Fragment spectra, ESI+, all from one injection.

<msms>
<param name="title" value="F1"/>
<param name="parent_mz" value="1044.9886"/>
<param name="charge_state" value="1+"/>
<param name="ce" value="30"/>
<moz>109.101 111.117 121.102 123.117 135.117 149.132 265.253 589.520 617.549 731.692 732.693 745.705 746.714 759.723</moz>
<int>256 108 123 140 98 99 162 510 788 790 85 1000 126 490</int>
<annotation>"C8H13+" "C8H15+" "C9H13+" "C9H15+" "C10H15+" "C11H17+" "C18H33O+" "" "C40H73O4+" "" "" "C49H93O4+" "" "C50H95O4+"</annotation>
</msms>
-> Ion C67H130NO6+, likely [M+NH4]+ of C67H126O6; structure open. Estimated probability 0.99. tR 1329 s.

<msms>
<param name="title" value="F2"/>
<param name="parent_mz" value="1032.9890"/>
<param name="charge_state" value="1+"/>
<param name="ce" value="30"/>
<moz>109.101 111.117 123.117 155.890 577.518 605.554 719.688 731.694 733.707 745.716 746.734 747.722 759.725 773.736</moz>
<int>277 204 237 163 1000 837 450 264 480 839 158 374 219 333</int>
<annotation>"C8H13+" "C8H15+" "C9H15+" "" "C37H69O4+" "" "C47H91O4+" "" "C48H93O4+" "" "" "C49H95O4+" "" "C51H97O4+"</annotation>
</msms>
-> Ion C66H130NO6+, likely [M+NH4]+ of C66H126O6; structure open. Class: Glycerolipids. Estimated probability 0.98. tR 1334 s.

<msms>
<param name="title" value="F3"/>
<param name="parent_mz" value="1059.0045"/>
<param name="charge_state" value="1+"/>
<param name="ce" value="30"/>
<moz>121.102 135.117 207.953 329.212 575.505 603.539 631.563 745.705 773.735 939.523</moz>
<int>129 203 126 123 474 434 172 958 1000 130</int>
<annotation>"C9H13+" "C10H15+" "" "" "" "" "" "C49H93O4+" "C51H97O4+" ""</annotation>
</msms>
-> Ion C68H132NO6+, likely [M+NH4]+ of C68H128O6; structure open. Estimated probability 0.94. tR 1341 s.

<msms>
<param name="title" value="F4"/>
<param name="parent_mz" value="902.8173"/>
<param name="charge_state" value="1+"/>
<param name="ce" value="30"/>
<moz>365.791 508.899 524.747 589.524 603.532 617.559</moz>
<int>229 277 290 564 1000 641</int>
<annotation>"" "" "" "" "C39H71O4+" ""</annotation>
</msms>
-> The ion is C57H108NO6+. Estimated probability 0.99. tR 1371 s.

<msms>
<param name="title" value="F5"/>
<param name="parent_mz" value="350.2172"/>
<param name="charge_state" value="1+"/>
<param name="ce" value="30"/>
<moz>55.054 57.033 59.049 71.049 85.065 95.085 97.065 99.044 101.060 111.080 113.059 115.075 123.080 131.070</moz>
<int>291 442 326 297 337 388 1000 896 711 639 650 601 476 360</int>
<annotation>"C4H7+" "C3H5O+" "C3H7O+" "C4H7O+" "C5H9O+" "C7H11+" "C6H9O+" "C5H7O2+" "C5H9O2+" "C7H11O+" "C6H9O2+" "C6H11O2+" "C8H11O+" "C6H11O3+"</annotation>
</msms>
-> The ion is C16H32NO7+. Estimated probability 1.00. tR 1615 s.

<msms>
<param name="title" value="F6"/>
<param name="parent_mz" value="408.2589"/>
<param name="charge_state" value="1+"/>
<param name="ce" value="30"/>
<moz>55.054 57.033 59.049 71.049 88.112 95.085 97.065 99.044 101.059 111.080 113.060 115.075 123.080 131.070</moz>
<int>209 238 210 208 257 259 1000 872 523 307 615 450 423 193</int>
<annotation>"C4H7+" "C3H5O+" "C3H7O+" "C4H7O+" "" "C7H11+" "C6H9O+" "C5H7O2+" "C5H9O2+" "C7H11O+" "C6H9O2+" "C6H11O2+" "C8H11O+" "C6H11O3+"</annotation>
</msms>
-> The ion is C19H38NO8+. Estimated probability 0.99. tR 1616 s.

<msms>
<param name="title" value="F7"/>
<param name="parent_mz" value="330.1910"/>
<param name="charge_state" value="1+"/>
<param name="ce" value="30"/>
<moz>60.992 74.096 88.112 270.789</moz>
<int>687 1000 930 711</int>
<annotation>"CHO3+" "C4H12N+" "C5H14N+" ""</annotation>
</msms>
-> The ion is C16H28NO6+. Estimated probability 0.93. tR 1664 s.
Ranked candidates for C16H27NO6 [M+H]+: Gabapentin enacarbil, CC(OC(=O)NCC1(CC(=O)O)CCCCC1)OC(=O)C(C)C: 0.26 | not listed: 0.74

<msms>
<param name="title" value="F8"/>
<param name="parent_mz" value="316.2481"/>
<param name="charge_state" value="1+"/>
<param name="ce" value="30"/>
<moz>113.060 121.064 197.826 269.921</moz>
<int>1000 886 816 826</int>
<annotation>"C6H9O2+" "C8H9O+" "" ""</annotation>
</msms>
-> The ion is C17H34NO4+. Estimated probability 0.94. tR 1712 s.

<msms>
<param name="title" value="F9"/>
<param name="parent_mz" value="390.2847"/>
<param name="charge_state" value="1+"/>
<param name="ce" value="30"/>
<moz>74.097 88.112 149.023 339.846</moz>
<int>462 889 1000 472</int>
<annotation>"C4H12N+" "C5H14N+" "C8H5O3+" ""</annotation>
</msms>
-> The ion is C20H40NO6+. Another ion of the same compound would help confirm this. Estimated probability 0.92. tR 1766 s.

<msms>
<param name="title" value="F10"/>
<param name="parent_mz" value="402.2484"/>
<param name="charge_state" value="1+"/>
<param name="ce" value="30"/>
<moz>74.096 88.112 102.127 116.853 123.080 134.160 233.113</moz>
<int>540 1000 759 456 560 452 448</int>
<annotation>"C4H12N+" "C5H14N+" "C6H16N+" "" "C8H11O+" "" ""</annotation>
</msms>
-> The ion is C20H36NO7+. Another ion of the same compound would help confirm this. Estimated probability 0.92. tR 1775 s.

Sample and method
Source: Caenorhabditis elegans
Acquired on: Thermo Orbitrap ID-X Tribrid
Sample: genotype: osm-8(dr170) ptr-23(dr180) double mutant; medium: NGM plates with OP50, 51 mM NaCl; method: positive mode lipidomics, C18; material: whole worms (day 1 adults); time: day 1 adult; chromatography: Reversed phase; Thermo Accucore Vanquish C18+ UHPLC (100 x 2.1mm, 1.5um)
Dataset: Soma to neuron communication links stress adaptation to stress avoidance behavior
